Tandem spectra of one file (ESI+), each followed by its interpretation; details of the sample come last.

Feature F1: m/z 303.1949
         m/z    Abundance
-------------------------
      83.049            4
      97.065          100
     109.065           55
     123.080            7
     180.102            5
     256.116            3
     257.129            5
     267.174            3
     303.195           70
Ion formula C19H27O3+; adduct and structure open. Confidence 1.00. Elutes at 3.6 min.
Peaks:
- m/z 97.065 C6H9O+
- m/z 109.065 C7H9O+
- m/z 123.080 C8H11O+
- m/z 303.195 precursor

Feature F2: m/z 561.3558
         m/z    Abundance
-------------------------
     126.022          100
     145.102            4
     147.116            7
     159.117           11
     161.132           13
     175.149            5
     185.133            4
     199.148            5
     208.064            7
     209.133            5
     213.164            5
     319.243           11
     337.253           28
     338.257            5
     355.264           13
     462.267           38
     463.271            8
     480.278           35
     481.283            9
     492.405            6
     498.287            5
Tentative composition C28H53N2O7S+. Confidence 0.68. Elutes at 3.6 min.
Peaks:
- m/z 126.022 C2H8NO3S+
- m/z 147.116 C11H15+
- m/z 159.117 C12H15+
- m/z 161.132 C12H17+
- m/z 175.149 C13H19+
- m/z 185.133 C14H17+
- m/z 199.148 C15H19+
- m/z 208.064 C7H14NO4S+
- m/z 213.164 C16H21+
- m/z 337.253 C16H37N2O3S+
- m/z 462.267 C26H40NO4S+
- m/z 480.278 C26H42NO5S+
- m/z 498.287 C26H44NO6S+
Possible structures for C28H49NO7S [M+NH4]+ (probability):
- CCC1C(O)C2C3CCC(C(C)CCC(=O)NCCS(=O)(=O)O)C3(C)CC(O)C2C2(C)CCC(O)CC12, p=0.10
- COC1(OC)CCC2(C)C(CC(O)C3C2CCC2(C)C(C(C)CCC(=O)NCCS(=O)(=O)O)CCC32)C1 (in silico), p=0.06
- none of these, p=0.84

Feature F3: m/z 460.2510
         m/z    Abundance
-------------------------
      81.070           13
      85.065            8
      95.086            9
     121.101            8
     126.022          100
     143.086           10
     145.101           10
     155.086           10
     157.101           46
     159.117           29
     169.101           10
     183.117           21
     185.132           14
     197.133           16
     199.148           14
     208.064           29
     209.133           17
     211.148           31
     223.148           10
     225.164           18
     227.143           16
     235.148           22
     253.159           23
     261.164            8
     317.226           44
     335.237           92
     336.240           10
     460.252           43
Level 3: related to the [M+H-2H2O]+ ion of Taurodeoxycholic acid, CC(CCC(=O)NCCS(=O)(=O)O)C1CCC2C3CCC4CC(O)CCC4(C)C3CC(O)C12C, with -H4 (-4.0313 Da). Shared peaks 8, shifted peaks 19. Ion formula C26H38NO4S+. The formula is firmer than the structure. Elutes at 3.6 min.
Peaks:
- m/z 121.101 C9H13+
- m/z 126.022 C2H8NO3S+
- m/z 143.086 C11H11+
- m/z 145.101 C11H13+
- m/z 155.086 C12H11+
- m/z 157.101 C12H13+
- m/z 159.117 C12H15+
- m/z 169.101 C13H13+
- m/z 183.117 C14H15+
- m/z 185.132 C14H17+
- m/z 197.133 C15H17+
- m/z 199.148 C15H19+
- m/z 208.064 C7H14NO4S+
- m/z 209.133 C16H17+
- m/z 211.148 C16H19+
- m/z 223.148 C17H19+
- m/z 225.164 C17H21+
- m/z 227.143 C16H19O+
- m/z 317.226 C24H29+
- m/z 335.237 C24H31O+
- m/z 460.252 precursor

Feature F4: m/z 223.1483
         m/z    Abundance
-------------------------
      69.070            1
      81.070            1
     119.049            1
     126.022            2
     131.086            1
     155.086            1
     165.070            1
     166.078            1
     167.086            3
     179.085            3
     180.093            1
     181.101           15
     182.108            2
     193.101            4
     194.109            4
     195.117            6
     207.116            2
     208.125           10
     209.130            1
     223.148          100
Ion formula C17H19+; adduct and structure open. Confidence 1.00. Elutes at 3.7 min.
Peaks:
- m/z 69.070 C5H9+
- m/z 131.086 C10H11+
- m/z 155.086 C12H11+
- m/z 165.070 C13H9+
- m/z 167.086 C13H11+
- m/z 179.085 C14H11+
- m/z 181.101 C14H13+
- m/z 193.101 C15H13+
- m/z 194.109 C15H14+•
- m/z 195.117 C15H15+
- m/z 207.116 C16H15+
- m/z 208.125 C16H16+•
- m/z 223.148 precursor

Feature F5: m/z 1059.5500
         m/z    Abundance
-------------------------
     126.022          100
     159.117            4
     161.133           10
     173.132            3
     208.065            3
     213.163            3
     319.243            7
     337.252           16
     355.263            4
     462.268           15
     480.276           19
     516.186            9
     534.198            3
No confident match or formula. Elutes at 3.7 min.

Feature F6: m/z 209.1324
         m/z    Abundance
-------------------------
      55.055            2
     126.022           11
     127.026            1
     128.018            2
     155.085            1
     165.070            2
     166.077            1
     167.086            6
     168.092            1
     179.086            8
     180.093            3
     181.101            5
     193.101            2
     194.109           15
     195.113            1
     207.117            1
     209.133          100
Ion formula C16H17+; adduct and structure open. Confidence 0.99. Elutes at 3.7 min.
Peaks:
- m/z 55.055 C4H7+
- m/z 155.085 C12H11+
- m/z 165.070 C13H9+
- m/z 167.086 C13H11+
- m/z 179.086 C14H11+
- m/z 180.093 C14H12+•
- m/z 181.101 C14H13+
- m/z 193.101 C15H13+
- m/z 194.109 C15H14+•
- m/z 209.133 precursor

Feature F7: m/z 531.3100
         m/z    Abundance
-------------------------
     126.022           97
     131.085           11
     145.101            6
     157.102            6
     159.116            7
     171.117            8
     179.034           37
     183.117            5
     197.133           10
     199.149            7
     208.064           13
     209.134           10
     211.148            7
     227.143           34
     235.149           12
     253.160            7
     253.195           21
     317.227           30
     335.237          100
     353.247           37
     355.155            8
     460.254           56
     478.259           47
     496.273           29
Ion C26H47N2O7S+, likely [M+NH4]+ of C26H43NO7S; structure open. Confidence 0.95. Elutes at 3.7 min.
Peaks:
- m/z 126.022 C2H8NO3S+
- m/z 131.085 C10H11+
- m/z 145.101 C11H13+
- m/z 157.102 C12H13+
- m/z 159.116 C12H15+
- m/z 171.117 C13H15+
- m/z 179.034 C9H7O4+
- m/z 183.117 C14H15+
- m/z 197.133 C15H17+
- m/z 199.149 C15H19+
- m/z 208.064 C7H14NO4S+
- m/z 209.134 C16H17+
- m/z 211.148 C16H19+
- m/z 227.143 C16H19O+
- m/z 235.149 C18H19+
- m/z 253.195 C19H25+
- m/z 355.155 C13H27N2O7S+
- m/z 496.273 C26H42NO6S+
Possible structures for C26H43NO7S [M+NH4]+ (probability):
- 7-oxo-taurodeoxycholate, CC(CCC(=O)NCCS(=O)(=O)O)C1CCC2C3C(=O)CC4CC(O)CCC4(C)C3CC(O)C12C, p=0.44
- none of these, p=0.56

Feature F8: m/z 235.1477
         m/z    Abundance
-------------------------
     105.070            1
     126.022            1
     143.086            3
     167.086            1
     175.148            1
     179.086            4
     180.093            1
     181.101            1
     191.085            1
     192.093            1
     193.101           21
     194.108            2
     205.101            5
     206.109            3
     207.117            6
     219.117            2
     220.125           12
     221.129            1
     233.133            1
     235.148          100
Ion formula C18H19+; adduct and structure open. Confidence 0.98. Elutes at 3.8 min.
Peaks:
- m/z 105.070 C8H9+
- m/z 143.086 C11H11+
- m/z 167.086 C13H11+
- m/z 179.086 C14H11+
- m/z 181.101 C14H13+
- m/z 191.085 C15H11+
- m/z 193.101 C15H13+
- m/z 205.101 C16H13+
- m/z 206.109 C16H14+•
- m/z 207.117 C16H15+
- m/z 219.117 C17H15+
- m/z 220.125 C17H16+•
- m/z 235.148 precursor

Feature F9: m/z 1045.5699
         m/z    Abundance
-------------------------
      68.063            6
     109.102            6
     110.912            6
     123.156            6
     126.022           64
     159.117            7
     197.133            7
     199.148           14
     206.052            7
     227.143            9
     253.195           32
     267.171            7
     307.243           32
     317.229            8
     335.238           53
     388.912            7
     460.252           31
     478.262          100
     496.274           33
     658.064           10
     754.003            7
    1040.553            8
No annotation. Elutes at 3.8 min.

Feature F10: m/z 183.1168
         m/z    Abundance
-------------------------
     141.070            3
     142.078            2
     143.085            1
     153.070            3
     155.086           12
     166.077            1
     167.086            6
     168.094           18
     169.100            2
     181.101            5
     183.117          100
Ion formula C14H15+; adduct and structure open. Confidence 1.00. Elutes at 3.8 min.
Peaks:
- m/z 141.070 C11H9+
- m/z 142.078 C11H10+•
- m/z 143.085 C11H11+
- m/z 153.070 C12H9+
- m/z 155.086 C12H11+
- m/z 167.086 C13H11+
- m/z 168.094 C13H12+•
- m/z 169.100 C13H13+
- m/z 183.117 precursor

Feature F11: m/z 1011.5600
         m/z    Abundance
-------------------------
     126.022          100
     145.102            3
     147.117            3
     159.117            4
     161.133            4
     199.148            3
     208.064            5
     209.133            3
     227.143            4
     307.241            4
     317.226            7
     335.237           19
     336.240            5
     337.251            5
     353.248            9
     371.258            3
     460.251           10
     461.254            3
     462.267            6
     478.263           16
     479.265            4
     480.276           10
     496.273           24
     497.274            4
Unknown. Elutes at 3.8 min.

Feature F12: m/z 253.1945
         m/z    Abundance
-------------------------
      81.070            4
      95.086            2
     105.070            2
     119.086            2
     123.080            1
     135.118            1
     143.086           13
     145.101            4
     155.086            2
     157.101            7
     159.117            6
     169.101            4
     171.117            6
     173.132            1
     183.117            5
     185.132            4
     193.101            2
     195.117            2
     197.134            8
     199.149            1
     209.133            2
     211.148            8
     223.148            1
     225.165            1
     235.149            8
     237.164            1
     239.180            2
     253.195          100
Ion formula C19H25+; adduct and structure open. Confidence 1.00. Elutes at 3.8 min.
Peaks:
- m/z 81.070 C6H9+
- m/z 95.086 C7H11+
- m/z 105.070 C8H9+
- m/z 119.086 C9H11+
- m/z 135.118 C10H15+
- m/z 143.086 C11H11+
- m/z 145.101 C11H13+
- m/z 155.086 C12H11+
- m/z 157.101 C12H13+
- m/z 159.117 C12H15+
- m/z 169.101 C13H13+
- m/z 171.117 C13H15+
- m/z 173.132 C13H17+
- m/z 183.117 C14H15+
- m/z 185.132 C14H17+
- m/z 195.117 C15H15+
- m/z 197.134 C15H17+
- m/z 199.149 C15H19+
- m/z 209.133 C16H17+
- m/z 211.148 C16H19+
- m/z 223.148 C17H19+
- m/z 237.164 C18H21+
- m/z 239.180 C18H23+
- m/z 253.195 precursor
Possible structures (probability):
- Dehydroepiandrosterone, CC12CCC3C(CC=C4CC(O)CCC43C)C1CCC2=O as [M+H-2H2O]+, p=0.43
- Cc1ccc2c(c1)C(O)CC1C2CCC2(C)CCCC12 as [M+H-H2O]+, p=0.03
- none of these, p=0.54

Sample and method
Species: Mus musculus
Mass spectrometer: Q Exactive
Study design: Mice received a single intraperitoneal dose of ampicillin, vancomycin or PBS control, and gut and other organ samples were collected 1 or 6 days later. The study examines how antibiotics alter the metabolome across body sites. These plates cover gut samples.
Material: gallbladder
Extract: methanol-water (1:1)
Method: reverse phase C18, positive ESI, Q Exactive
Title: ABX 3D Mouse Plates 1-16
Accession: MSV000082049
